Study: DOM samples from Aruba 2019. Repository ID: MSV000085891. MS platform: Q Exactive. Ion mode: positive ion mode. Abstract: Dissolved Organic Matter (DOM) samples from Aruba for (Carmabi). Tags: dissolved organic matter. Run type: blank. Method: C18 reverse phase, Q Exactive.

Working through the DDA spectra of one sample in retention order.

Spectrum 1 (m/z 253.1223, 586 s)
{"peak_mz": [235.112, 175.075, 253.122, 207.080, 105.034, 220.088, 178.078, 141.091, 119.086, 91.055], "RelativeIntensity": [100, 85, 67, 11, 6, 4, 3, 2, 2, 2], "annotation": ["C17H15O+ (loss of H2O)", "C11H11O2+ (loss of C6H6)", "precursor", "C15H11O+ (loss of C2H6O)", "C7H5O+", "", "", "", "", ""]}
Annotation?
Likely formula C17H16O2 ([M+H]+, ion C17H17O2+). (p = 0.99)

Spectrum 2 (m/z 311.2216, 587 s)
{"peak_mz": [311.221, 275.201, 109.102, 149.133, 293.211, 95.086, 121.101, 247.206, 107.086, 81.070], "RelativeIntensity": [100, 76, 67, 62, 53, 47, 46, 45, 44, 33], "annotation": ["precursor", "C18H27O2+ (loss of 2 H2O)", "C8H13+", "C11H17+", "C18H29O3+ (loss of H2O)", "C7H11+", "C9H13+", "C17H27O+ (loss of CH2O2 + H2O)", "C8H11+", "C6H9+"]}
What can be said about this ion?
Composition C18H31O4+; not identified further. (p = 1.00)

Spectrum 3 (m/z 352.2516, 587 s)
{"peak_mz": [334.241, 124.007, 352.252, 95.086, 109.101, 81.070, 252.269, 105.996, 142.939, 123.117], "RelativeIntensity": [100, 59, 36, 16, 14, 13, 12, 9, 6, 6], "annotation": ["C17H36NO3S+ (loss of H2O)", "C2H6NO3S+", "precursor", "C7H11+", "C8H13+", "C6H9+", "C17H34N+ (loss of H4O4S)", "C2H4NO2S+", "", "C9H15+"]}
Which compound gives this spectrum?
Likely formula C17H37NO4S ([M+H]+, ion C17H38NO4S+). Class: Organic sulfonic acids and derivatives. (p = 0.97).
Possible structures for C17H37NO4S [M+H]+ (probability): 30% Capnine, CC(C)CCCCCCCCCCCC(O)C(N)CS(=O)(=O)O; 8% CCCCCCCCCCCCCCC(O)C(N)CS(=O)(=O)O (in silico); 62% not listed

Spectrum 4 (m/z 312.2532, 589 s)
{"peak_mz": [277.216, 193.159, 141.127, 294.243, 249.221, 81.070, 137.096, 93.070, 95.086, 123.117], "RelativeIntensity": [100, 35, 27, 26, 26, 24, 20, 14, 13, 13], "annotation": ["C18H29O2+ (loss of H2O + NH3)", "C13H21O+", "C9H17O+", "C18H32NO2+ (loss of H2O)", "C17H29O+ (loss of CH5NO2)", "C6H9+", "C9H13O+", "C7H9+", "C7H11+", "C9H15+"]}
Which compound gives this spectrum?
Composition C18H34NO3+; not identified further. (p = 1.00)

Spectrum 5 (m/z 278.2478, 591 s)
{"peak_mz": [95.086, 81.070, 261.221, 109.102, 243.211, 93.070, 121.101, 107.086, 135.117, 163.148], "RelativeIntensity": [100, 96, 76, 52, 52, 37, 36, 32, 32, 29], "annotation": ["C7H11+", "C6H9+", "C18H29O+ (loss of NH3)", "C8H13+", "C18H27+ (loss of H2O + NH3)", "C7H9+", "C9H13+", "C8H11+", "C10H15+", "C12H19+"]}
Annotation?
Composition C18H32NO+; not identified further. (p = 0.96)

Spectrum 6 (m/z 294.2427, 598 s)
{"peak_mz": [179.143, 151.097, 277.216, 89.060, 99.081, 161.133, 93.070, 81.071, 95.086, 135.117], "RelativeIntensity": [100, 62, 60, 58, 49, 46, 41, 39, 39, 34], "annotation": ["C12H19O+", "", "", "", "C6H11O+", "C12H17+", "C7H9+", "C6H9+", "C7H11+", "C10H15+"]}
Identity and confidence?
Composition C18H32NO2+; not identified further. (p = 0.91)

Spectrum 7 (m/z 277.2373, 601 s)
{"peak_mz": [89.060, 151.096, 85.102, 189.073, 133.086, 203.090, 95.086, 175.058, 259.205, 81.071], "RelativeIntensity": [100, 33, 20, 19, 16, 15, 12, 11, 9, 9], "annotation": ["", "C6H15O4+", "C6H13+", "", "", "", "C7H11+", "", "", "C6H9+"]}
Best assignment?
Likely formula C15H32O4 ([M+H]+, ion C15H33O4+). (p = 0.97).
Possible structures for C15H32O4 [M+H]+ (probability): 16% 2-[2-(2-nonoxyethoxy)ethoxy]ethanol, CCCCCCCCCOCCOCCOCCO; 84% not listed

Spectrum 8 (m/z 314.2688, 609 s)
{"peak_mz": [297.242, 95.086, 85.065, 228.196, 175.148, 109.101, 177.164, 81.070, 212.201, 195.175], "RelativeIntensity": [100, 74, 54, 52, 51, 45, 39, 39, 34, 32], "annotation": ["C18H33O3+ (loss of NH3)", "C7H11+", "C5H9O+", "C13H26NO2+ (loss of C5H10O)", "", "C8H13+", "", "C6H9+", "C13H26NO+", "C13H23O+"]}
What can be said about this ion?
Composition C18H36NO3+; not identified further. (p = 0.97)

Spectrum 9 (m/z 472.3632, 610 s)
{"peak_mz": [236.149, 472.365, 89.060, 454.351, 133.086, 200.953, 109.101, 95.086, 85.102, 107.086], "RelativeIntensity": [100, 94, 58, 44, 35, 23, 16, 14, 14, 14], "annotation": ["C10H22NO5+", "precursor", "", "", "", "", "C8H13+", "C7H11+", "C6H13+", "C8H11+"]}
Annotation?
Level 3: LDGTS 16:1 | C26H49NO6 | [M+H]+.

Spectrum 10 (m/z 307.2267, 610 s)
{"peak_mz": [233.154, 243.211, 289.216, 307.226, 109.102, 271.206, 95.086, 135.117, 107.086, 85.065], "RelativeIntensity": [100, 35, 32, 30, 26, 25, 20, 17, 17, 17], "annotation": ["C15H21O2+ (loss of C4H10O)", "C18H27+ (loss of CH2O2 + H2O)", "C19H29O2+ (loss of H2O)", "precursor", "C8H13+", "C19H27O+ (loss of 2 H2O)", "C7H11+", "C10H15+", "C8H11+", "C5H9O+"]}
What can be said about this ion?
Likely formula C19H30O3 ([M+H]+, ion C19H31O3+). (p = 0.85).
Possible structures for C19H30O3 [M+H]+ (probability): 27% Oxandrolone, CC12COC(=O)CC1CCC1C2CCC2(C)C1CCC2(C)O; 8% CC1CCC2C3CCC4CC(=O)OC(O)C4(C)C3CCC12C; 6% CC1(O)CCCC2(C)C1CCC13CC(CCC12)C(C(=O)O)C3; 59% not listed

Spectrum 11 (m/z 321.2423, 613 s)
{"peak_mz": [149.133, 303.232, 109.102, 107.086, 123.117, 285.221, 321.242, 121.101, 95.086, 257.226], "RelativeIntensity": [100, 88, 59, 52, 45, 44, 33, 27, 24, 22], "annotation": ["C11H17+", "C20H31O2+ (loss of H2O)", "C8H13+", "C8H11+", "C9H15+", "C20H29O+ (loss of 2 H2O)", "precursor", "C9H13+", "C7H11+", "C19H29+ (loss of CH2O2 + H2O)"]}
Identity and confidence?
Composition C20H33O3+; not identified further. Class: Prenol lipids. (p = 1.00)

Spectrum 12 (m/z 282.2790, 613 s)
{"peak_mz": [282.278, 97.102, 83.086, 247.242, 95.086, 265.253, 135.117, 81.070, 121.101, 149.133], "RelativeIntensity": [100, 54, 53, 44, 41, 38, 35, 35, 28, 27], "annotation": ["precursor", "C7H13+", "C6H11+", "C18H31+ (loss of H2O + NH3)", "C7H11+", "C18H33O+ (loss of NH3)", "C10H15+", "C6H9+", "C9H13+", "C11H17+"]}
Best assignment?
Composition C18H36NO+; not identified further. Class: Fatty Acyls. (p = 1.00)

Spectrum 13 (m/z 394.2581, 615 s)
{"peak_mz": [299.201, 109.101, 317.211, 161.132, 271.206, 281.190, 147.117, 111.044, 197.132, 257.190], "RelativeIntensity": [100, 54, 47, 44, 41, 41, 37, 36, 34, 31], "annotation": ["C20H27O2+ (loss of C2H9NO3)", "C8H13+", "C20H29O3+ (loss of C2H7NO2)", "C12H17+", "C19H27O+", "C20H25O+", "C11H15+", "C6H7O2+", "C15H17+", "C18H25O+"]}
What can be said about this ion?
Likely formula C22H32O5 ([M+NH4]+, ion C22H36NO5+). (p = 0.99)

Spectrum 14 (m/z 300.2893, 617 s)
{"peak_mz": [282.279, 265.217, 97.102, 83.086, 247.242, 265.253, 95.086, 135.117, 81.070, 121.101], "RelativeIntensity": [100, 42, 39, 38, 32, 32, 31, 27, 26, 26], "annotation": ["C18H36NO+ (loss of H2O)", "", "C7H13+", "C6H11+", "C18H31+ (loss of 2 H2O + NH3)", "C18H33O+ (loss of H2O + NH3)", "C7H11+", "C10H15+", "C6H9+", "C9H13+"]}
What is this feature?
Composition C18H38NO2+; not identified further. (p = 1.00)

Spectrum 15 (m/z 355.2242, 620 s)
{"peak_mz": [199.073, 98.985, 255.135, 101.096, 83.086, 143.010, 299.162, 125.000, 355.225, 109.102], "RelativeIntensity": [100, 30, 24, 24, 20, 18, 11, 8, 8, 6], "annotation": ["C6H16O5P+", "H4O4P+", "C10H24O5P+", "C6H13O+", "C6H11+", "C2H8O5P+", "C12H28O6P+ (loss of C4H8)", "C2H6O4P+", "precursor", "C8H13+"]}
Identity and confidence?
Likely formula C16H35O6P ([M+H]+, ion C16H36O6P+). Class: Organic phosphoric acids and derivatives. (p = 0.98).
Possible structures for C16H35O6P [M+H]+ (probability): 22% CCCCOCCOP(=O)(OCCCC)OCCOCCCC (in silico); 78% not listed

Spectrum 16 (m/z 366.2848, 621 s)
{"peak_mz": [163.096, 103.039, 89.060, 147.101, 87.045, 85.102, 209.102, 103.076, 191.091, 91.055], "RelativeIntensity": [100, 93, 88, 53, 48, 43, 30, 27, 25, 23], "annotation": ["C7H15O4+", "C4H7O3+", "C4H9O2+", "C7H15O3+", "C4H7O2+", "C6H13+", "C8H17O6+", "C5H11O2+", "C8H15O5+", "C7H7+"]}
Annotation?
Composition C18H40NO6+; not identified further. (p = 0.97)

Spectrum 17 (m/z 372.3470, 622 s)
{"peak_mz": [109.102, 95.086, 97.102, 83.086, 81.070, 319.299, 111.117, 123.117, 151.148, 135.117], "RelativeIntensity": [100, 99, 91, 84, 71, 59, 49, 44, 34, 29], "annotation": ["C8H13+", "C7H11+", "C7H13+", "C6H11+", "C6H9+", "", "C8H15+", "C9H15+", "C11H19+", "C10H15+"]}
Annotation?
Composition C22H46NO3+; not identified further. (p = 1.00)

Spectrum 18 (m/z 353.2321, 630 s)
{"peak_mz": [237.112, 209.117, 293.174, 255.122, 297.169, 153.055, 181.049, 191.107, 311.185, 111.044], "RelativeIntensity": [100, 87, 13, 11, 7, 6, 5, 5, 3, 3], "annotation": ["C13H17O4+", "C12H17O3+", "C17H25O4+ (loss of C3H8O)", "C13H19O5+ (loss of C7H14)", "C16H25O5+ (loss of C4H8)", "C8H9O3+", "C9H9O4+", "C12H15O2+", "", ""]}
What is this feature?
Ion formula probably C20H33O5+. (p = 0.83)

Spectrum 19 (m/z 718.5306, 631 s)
{"peak_mz": [89.060, 133.086, 85.102, 177.112, 87.045, 577.300, 545.276, 117.091, 485.253, 425.232], "RelativeIntensity": [100, 53, 19, 14, 11, 10, 9, 9, 8, 7], "annotation": ["C4H9O2+", "C6H13O3+", "C6H13+", "C8H17O4+", "C4H7O2+", "", "", "C6H13O2+", "", ""]}
Best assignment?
Likely formula C35H72O13 ([M+NH4]+, ion C35H76NO13+). Class: Organooxygen compounds. (p = 0.94).
Possible structures for C35H72O13 [M+NH4]+ (probability): 48% CCCCCCCCCCCOCCOCCOCCOCCOCCOCCOCCOCCOCCOCCOCCOCCO; 52% not listed

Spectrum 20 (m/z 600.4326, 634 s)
{"peak_mz": [89.060, 133.086, 415.254, 177.112, 87.045, 103.039, 85.102, 221.138, 131.071, 371.227], "RelativeIntensity": [100, 77, 23, 18, 7, 7, 4, 4, 3, 3], "annotation": ["C4H9O2+", "C6H13O3+", "C18H39O10+", "C8H17O4+", "C4H7O2+", "C4H7O3+", "C6H13+", "", "", ""]}
Identity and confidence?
Likely formula C29H58O11 ([M+NH4]+, ion C29H62NO11+). (p = 0.97).
Possible structures for C29H58O11 [M+NH4]+ (probability): 15% CCCCCCCCCCCOCCOCCOCCOCCOCCOCCOCCOCCOCC(=O)O (in silico); 4% CCCCCCCCCCC(=O)OCCOCCOCCOCCOCCOCCOCCOCCOCCO (in silico); 81% not listed

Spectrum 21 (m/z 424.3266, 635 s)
{"peak_mz": [89.060, 239.149, 133.086, 177.112, 103.039, 151.096, 103.076, 195.123, 85.102, 87.045], "RelativeIntensity": [100, 84, 75, 11, 8, 7, 6, 6, 5, 3], "annotation": ["C4H9O2+", "C10H23O6+", "C6H13O3+", "C8H17O4+", "C4H7O3+", "C6H15O4+", "C5H11O2+", "C8H19O5+", "C6H13+", ""]}
Identity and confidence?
Likely formula C21H42O7 ([M+NH4]+, ion C21H46NO7+). Class: Carboxylic acids and derivatives. (p = 0.98).
Possible structures for C21H42O7 [M+NH4]+ (probability): 30% CCCCCCCCCCCOCCOCCOCCOCCOCC(=O)O; 5% CCCCCCCCCCCOC(=O)COCCOCCOCCOCCO (in silico); 65% not listed

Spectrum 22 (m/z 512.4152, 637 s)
{"peak_mz": [89.060, 133.086, 327.201, 177.112, 85.102, 359.029, 103.039, 87.045, 495.390, 239.149], "RelativeIntensity": [100, 77, 43, 17, 9, 8, 7, 5, 5, 4], "annotation": ["C4H9O2+", "C6H13O3+", "C14H31O8+", "C8H17O4+", "C6H13+", "", "", "C4H7O2+", "C26H55O8+ (loss of NH3)", "C10H23O6+"]}
Identity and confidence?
Level 3: related to the [M+NH4]+ ion of Polidocanol, CCCCCCCCCCCCOCCOCCOCCOCCOCCOCCOCCOCCOCCO, with -C4H8O2 (-88.0524 Da). So [M+NH4]+ of C26H54O8. The scaffold is a hypothesis.

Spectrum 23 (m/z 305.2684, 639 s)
{"peak_mz": [89.060, 151.097, 133.086, 85.102, 107.071, 90.977, 97.102], "RelativeIntensity": [100, 39, 20, 17, 7, 3, 2], "annotation": ["", "C6H15O4+", "", "C6H13+", "C4H11O3+", "", ""]}
Annotation?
Composition C17H37O4+; not identified further. Class: Organooxygen compounds. (p = 1.00)

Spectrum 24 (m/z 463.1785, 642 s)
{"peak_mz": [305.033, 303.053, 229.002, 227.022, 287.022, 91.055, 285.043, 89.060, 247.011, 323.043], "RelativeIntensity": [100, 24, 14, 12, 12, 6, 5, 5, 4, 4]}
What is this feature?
Unassigned.

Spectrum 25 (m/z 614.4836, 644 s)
{"peak_mz": [173.154, 115.112, 117.091, 89.060, 133.086, 115.076, 231.195, 175.133, 85.102, 105.070], "RelativeIntensity": [100, 48, 46, 33, 25, 15, 13, 8, 8, 6], "annotation": ["C10H21O2+", "C7H15O+", "C6H13O2+", "C4H9O2+", "C6H13O3+", "C6H11O2+", "C13H27O3+", "C9H19O3+", "C6H13+", "C8H9+"]}
Identity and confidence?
Likely formula C31H64O10 ([M+NH4]+, ion C31H68NO10+). Class: Organooxygen compounds. (p = 0.96).
Possible structures for C31H64O10 [M+NH4]+ (probability): 43% CCCCOCC(C)OCC(C)OCC(C)OCC(C)OCC(C)OCC(C)OCC(C)OCC(C)OCC(C)O; 14% CCCCOC(C)COC(C)COC(C)COC(C)COC(C)COC(C)COC(C)COC(C)COC(C)CO; 43% not listed

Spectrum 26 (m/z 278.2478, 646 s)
{"peak_mz": [95.086, 81.070, 261.221, 243.211, 109.102, 121.101, 278.247, 93.070, 135.117, 107.086], "RelativeIntensity": [100, 94, 77, 54, 52, 42, 40, 36, 33, 30], "annotation": ["C7H11+", "C6H9+", "C18H29O+ (loss of NH3)", "C18H27+ (loss of H2O + NH3)", "C8H13+", "C9H13+", "precursor", "C7H9+", "C10H15+", "C8H11+"]}
Best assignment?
Composition C18H32NO+; not identified further. (p = 0.96)

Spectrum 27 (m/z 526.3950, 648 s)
{"peak_mz": [89.060, 133.086, 85.102, 509.406, 327.201, 177.112, 103.039, 87.045, 111.117, 117.091], "RelativeIntensity": [100, 70, 29, 15, 15, 15, 13, 9, 6, 5], "annotation": ["C4H9O2+", "C6H13O3+", "C6H13+", "", "", "C8H17O4+", "C4H7O3+", "C4H7O2+", "C8H15+", "C6H13O2+"]}
Best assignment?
Likely formula C26H52O9 ([M+NH4]+, ion C26H56NO9+). (p = 0.96).
Possible structures for C26H52O9 [M+NH4]+ (probability): 18% CCCCCCCCCCCCOCCOCCOCCOCCOCCOCCOCC(=O)O; 82% not listed

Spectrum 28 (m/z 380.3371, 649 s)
{"peak_mz": [126.128, 168.972, 140.977, 89.060, 195.123, 114.962, 225.034, 133.086, 154.123, 281.097], "RelativeIntensity": [100, 73, 65, 45, 41, 35, 23, 23, 20, 16], "annotation": ["", "", "", "", "C8H19O5+", "", "", "", "C9H16NO+", ""]}
Which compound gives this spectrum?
Composition C20H46NO5+; not identified further. Class: Organooxygen compounds. (p = 0.98)

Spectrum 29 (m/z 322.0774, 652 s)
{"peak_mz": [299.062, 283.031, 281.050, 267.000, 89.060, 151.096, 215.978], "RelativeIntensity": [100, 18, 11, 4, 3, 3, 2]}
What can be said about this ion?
Not annotated.

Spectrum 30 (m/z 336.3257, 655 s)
{"peak_mz": [95.086, 81.070, 109.101, 319.300, 83.086, 89.060, 97.102, 301.289, 151.097, 121.101], "RelativeIntensity": [100, 95, 65, 56, 52, 47, 47, 35, 32, 31], "annotation": ["C7H11+", "C6H9+", "C8H13+", "C22H39O+ (loss of NH3)", "C6H11+", "", "C7H13+", "C22H37+ (loss of H2O + NH3)", "", "C9H13+"]}
Identity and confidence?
Likely formula C22H41NO ([M+H]+, ion C22H42NO+). (p = 0.95)
